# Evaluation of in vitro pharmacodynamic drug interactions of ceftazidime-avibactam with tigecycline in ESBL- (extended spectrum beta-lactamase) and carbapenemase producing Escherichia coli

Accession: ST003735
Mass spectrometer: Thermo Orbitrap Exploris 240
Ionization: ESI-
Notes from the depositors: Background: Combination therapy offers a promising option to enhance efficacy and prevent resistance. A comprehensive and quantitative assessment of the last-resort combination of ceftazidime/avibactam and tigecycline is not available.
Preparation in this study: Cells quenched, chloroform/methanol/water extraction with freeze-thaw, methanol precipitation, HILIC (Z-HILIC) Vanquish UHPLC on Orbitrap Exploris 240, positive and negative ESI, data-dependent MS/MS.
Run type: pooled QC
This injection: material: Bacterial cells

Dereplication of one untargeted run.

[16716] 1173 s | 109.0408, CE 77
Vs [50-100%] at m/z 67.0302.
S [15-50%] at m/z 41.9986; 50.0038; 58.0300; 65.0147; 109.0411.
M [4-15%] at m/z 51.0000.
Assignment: Composition C5H5N2O-; not identified further. Confidence 1.00.
Assigned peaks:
109.0411 C5H5N2O- precursor
67.0302 C3H3N2-
65.0147 C3HN2-
50.0038 C3N-
41.9986 CNO-

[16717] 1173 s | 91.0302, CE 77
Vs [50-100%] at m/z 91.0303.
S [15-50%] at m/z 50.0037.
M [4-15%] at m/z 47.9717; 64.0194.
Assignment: Likely formula C5H4N2 ([M-H]-, ion C5H3N2-). Confidence 0.95.
Candidates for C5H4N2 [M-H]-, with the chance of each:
Pyrrole-2-carbonitrile, N#Cc1ccc[nH]1 (0.26)
1H-pyrrole-3-carbonitrile, N#Cc1cc[nH]c1 (0.07)
something else (0.67)
Assigned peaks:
91.0303 C5H3N2- precursor
64.0194 C4H2N-
50.0037 C3N-

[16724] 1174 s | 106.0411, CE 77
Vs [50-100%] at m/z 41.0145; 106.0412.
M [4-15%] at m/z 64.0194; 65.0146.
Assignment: Composition C5H4N3-; not identified further. Confidence 1.00.
Assigned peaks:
106.0412 C5H4N3- precursor
65.0146 C3HN2-
64.0194 C4H2N-

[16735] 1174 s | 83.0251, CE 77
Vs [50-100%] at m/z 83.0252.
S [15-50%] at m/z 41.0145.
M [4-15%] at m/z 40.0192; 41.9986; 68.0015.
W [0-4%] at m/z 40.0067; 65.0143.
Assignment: Likely formula C3H4N2O ([M-H]-, ion C3H3N2O-). Confidence 0.98.
Candidates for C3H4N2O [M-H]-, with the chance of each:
N-cyanoacetamide, CC(=O)NC#N (0.31)
something else (0.69)
Assigned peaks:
83.0252 C3H3N2O- precursor
68.0015 C2N2O-•
65.0143 C3HN2-
41.9986 CNO-
40.0192 C2H2N-

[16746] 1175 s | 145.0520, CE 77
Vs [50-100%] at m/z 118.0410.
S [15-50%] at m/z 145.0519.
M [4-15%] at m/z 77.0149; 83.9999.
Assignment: Composition C7H5N4-; not identified further. Confidence 1.00.
Assigned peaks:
145.0519 C7H5N4- precursor
118.0410 C6H4N3-
77.0149 C4HN2-

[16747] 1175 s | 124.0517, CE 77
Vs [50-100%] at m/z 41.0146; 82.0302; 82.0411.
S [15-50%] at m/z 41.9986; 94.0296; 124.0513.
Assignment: Likely formula C5H7N3O ([M-H]-, ion C5H6N3O-). Confidence 0.97.
Candidates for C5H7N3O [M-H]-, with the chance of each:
CC1=NC(=N)NC(=O)C1 (in silico) (0.06)
6-amino-2-imino-3H-pyridin-4-ol, N=C1CC(O)=CC(N)=N1 (0.04)
something else (0.90)
Assigned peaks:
124.0513 C5H6N3O- precursor
82.0411 C3H4N3-
82.0302 C4H4NO-
41.9986 CNO-

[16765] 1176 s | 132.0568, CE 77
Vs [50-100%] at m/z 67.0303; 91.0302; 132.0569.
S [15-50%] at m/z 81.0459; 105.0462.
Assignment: Likely formula C7H7N3 ([M-H]-, ion C7H6N3-). Confidence 0.98.
Candidates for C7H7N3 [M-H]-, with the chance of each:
imidazo[1,2-a]pyridin-5-amine, Nc1cccc2nccn12 (0.09)
1-(1H-pyrrol-2-yl)imidazole, c1c[nH]c(-n2ccnc2)c1 (0.08)
1-(1H-pyrrol-3-yl)imidazole, c1cn(-c2cc[nH]c2)cn1 (0.03)
something else (0.80)
Assigned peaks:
132.0569 C7H6N3- precursor
105.0462 C6H5N2-
91.0302 C5H3N2-
67.0303 C3H3N2-

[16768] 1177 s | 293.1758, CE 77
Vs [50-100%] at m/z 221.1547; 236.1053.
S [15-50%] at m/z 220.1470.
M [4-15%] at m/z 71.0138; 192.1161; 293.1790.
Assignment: Unknown.

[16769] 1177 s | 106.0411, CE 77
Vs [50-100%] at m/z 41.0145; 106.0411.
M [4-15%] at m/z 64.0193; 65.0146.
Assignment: Likely formula C5H5N3 ([M-H]-, ion C5H4N3-). Confidence 0.90.
Candidates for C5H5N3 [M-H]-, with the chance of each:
5-ethynyl-1H-imidazol-2-amine, C#Cc1cnc(N)[nH]1 (0.10)
CC(CC#N)=NC#N (in silico) (0.04)
something else (0.86)
Assigned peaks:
106.0411 C5H4N3- precursor
65.0146 C3HN2-
64.0193 C4H2N-

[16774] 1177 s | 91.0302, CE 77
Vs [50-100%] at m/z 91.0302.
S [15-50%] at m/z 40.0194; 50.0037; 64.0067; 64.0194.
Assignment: Composition C5H3N2-; not identified further. Confidence 1.00.
Assigned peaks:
91.0302 C5H3N2- precursor
64.0194 C4H2N-
64.0067 C3N2-•
50.0037 C3N-

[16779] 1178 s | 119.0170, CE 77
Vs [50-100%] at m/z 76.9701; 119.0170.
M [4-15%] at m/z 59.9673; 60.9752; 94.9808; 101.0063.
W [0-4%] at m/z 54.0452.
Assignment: Ion formula probably C4H7O2S-. Class: Sulfonyls. Confidence 0.51.
Assigned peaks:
119.0170 C4H7O2S- precursor
101.0063 C4H5OS-
76.9701 CHO2S-
60.9752 CHOS-

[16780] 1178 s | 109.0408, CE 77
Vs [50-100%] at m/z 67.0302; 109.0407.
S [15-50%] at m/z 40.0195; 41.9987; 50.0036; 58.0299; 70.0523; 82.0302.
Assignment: Likely formula C5H6N2O ([M-H]-, ion C5H5N2O-). Confidence 0.99.
Candidates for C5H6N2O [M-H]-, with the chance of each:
N-[(Z)-2-cyanoethenyl]acetamide, CC(=O)NC=CC#N (0.30)
N-(1-cyanoethenyl)acetamide, C=C(C#N)NC(C)=O (0.08)
something else (0.62)
Assigned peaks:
109.0407 C5H5N2O- precursor
82.0302 C4H4NO-
67.0302 C3H3N2-
50.0036 C3N-
41.9987 CNO-
40.0195 C2H2N-

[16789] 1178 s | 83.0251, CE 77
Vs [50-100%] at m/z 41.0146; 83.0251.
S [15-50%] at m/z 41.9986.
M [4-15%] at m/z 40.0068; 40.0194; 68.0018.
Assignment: Composition C3H3N2O-; not identified further. Confidence 1.00.
Assigned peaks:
83.0251 C3H3N2O- precursor
68.0018 C2N2O-•
41.9986 CNO-
40.0194 C2H2N-

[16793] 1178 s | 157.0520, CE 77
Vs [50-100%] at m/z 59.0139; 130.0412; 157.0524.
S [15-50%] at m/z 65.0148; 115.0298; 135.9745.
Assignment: Likely formula C8H6N4 ([M-H]-, ion C8H5N4-). Confidence 0.93.
Candidates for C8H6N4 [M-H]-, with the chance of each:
[3-(cyanoamino)phenyl]cyanamide, N#CNc1cccc(NC#N)c1 (0.06)
[2-(cyanoamino)phenyl]cyanamide, N#CNc1ccccc1NC#N (0.06)
quinoxaline-2,3-diimine, N=C1N=c2ccccc2=NC1=N (0.05)
[4-(cyanoamino)phenyl]cyanamide, N#CNc1ccc(NC#N)cc1 (0.04)
something else (0.79)
Assigned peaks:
157.0524 C8H5N4- precursor
130.0412 C7H4N3-
65.0148 C3HN2-

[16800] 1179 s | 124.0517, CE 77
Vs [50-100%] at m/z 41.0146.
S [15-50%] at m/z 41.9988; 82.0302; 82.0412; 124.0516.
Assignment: Composition C5H6N3O-; not identified further. Confidence 1.00.
Assigned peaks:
124.0516 C5H6N3O- precursor
82.0412 C3H4N3-
82.0302 C4H4NO-
41.9988 CNO-

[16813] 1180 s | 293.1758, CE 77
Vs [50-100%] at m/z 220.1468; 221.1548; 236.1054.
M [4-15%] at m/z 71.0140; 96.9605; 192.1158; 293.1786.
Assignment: No annotation.

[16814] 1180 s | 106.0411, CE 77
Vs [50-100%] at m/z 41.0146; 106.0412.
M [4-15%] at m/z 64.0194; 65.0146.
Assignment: Composition C5H4N3-; not identified further. Confidence 1.00.
Assigned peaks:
106.0412 C5H4N3- precursor
65.0146 C3HN2-
64.0194 C4H2N-

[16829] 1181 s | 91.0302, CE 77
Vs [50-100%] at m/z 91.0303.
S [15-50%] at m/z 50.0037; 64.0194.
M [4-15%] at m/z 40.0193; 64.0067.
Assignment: Composition C5H3N2-; not identified further. Confidence 1.00.
Assigned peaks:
91.0303 C5H3N2- precursor
64.0194 C4H2N-
64.0067 C3N2-•
50.0037 C3N-

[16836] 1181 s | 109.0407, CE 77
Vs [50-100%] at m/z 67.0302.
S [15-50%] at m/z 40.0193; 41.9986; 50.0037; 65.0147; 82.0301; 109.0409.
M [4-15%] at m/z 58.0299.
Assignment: Likely formula C5H6N2O ([M-H]-, ion C5H5N2O-). Confidence 0.99.
Candidates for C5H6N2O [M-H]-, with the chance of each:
N-[(Z)-2-cyanoethenyl]acetamide, CC(=O)NC=CC#N (0.30)
N-(1-cyanoethenyl)acetamide, C=C(C#N)NC(C)=O (0.08)
something else (0.62)
Assigned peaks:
109.0409 C5H5N2O- precursor
82.0301 C4H4NO-
67.0302 C3H3N2-
65.0147 C3HN2-
50.0037 C3N-
41.9986 CNO-
40.0193 C2H2N-

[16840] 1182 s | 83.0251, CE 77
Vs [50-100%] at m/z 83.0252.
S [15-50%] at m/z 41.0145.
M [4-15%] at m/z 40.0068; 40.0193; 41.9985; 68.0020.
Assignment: Composition C3H3N2O-; not identified further. Confidence 1.00.
Assigned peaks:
83.0252 C3H3N2O- precursor
68.0020 C2N2O-•
41.9985 CNO-
40.0193 C2H2N-

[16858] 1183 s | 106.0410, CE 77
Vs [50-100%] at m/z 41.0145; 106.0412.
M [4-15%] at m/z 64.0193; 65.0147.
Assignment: Composition C5H4N3-; not identified further. Confidence 1.00.
Assigned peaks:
106.0412 C5H4N3- precursor
65.0147 C3HN2-
64.0193 C4H2N-

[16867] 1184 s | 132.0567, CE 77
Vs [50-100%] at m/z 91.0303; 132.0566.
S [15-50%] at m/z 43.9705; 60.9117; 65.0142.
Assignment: Likely formula C7H7N3 ([M-H]-, ion C7H6N3-). Confidence 0.91.
Candidates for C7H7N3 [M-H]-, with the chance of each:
3H-pyrrolizine-1,2-diimine, N=C1Cn2cccc2C1=N (0.14)
2-amino-6-methylpyridine-3-carbonitrile, Cc1ccc(C#N)c(N)n1 (0.05)
something else (0.81)
Assigned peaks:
132.0566 C7H6N3- precursor
91.0303 C5H3N2-
65.0142 C3HN2-
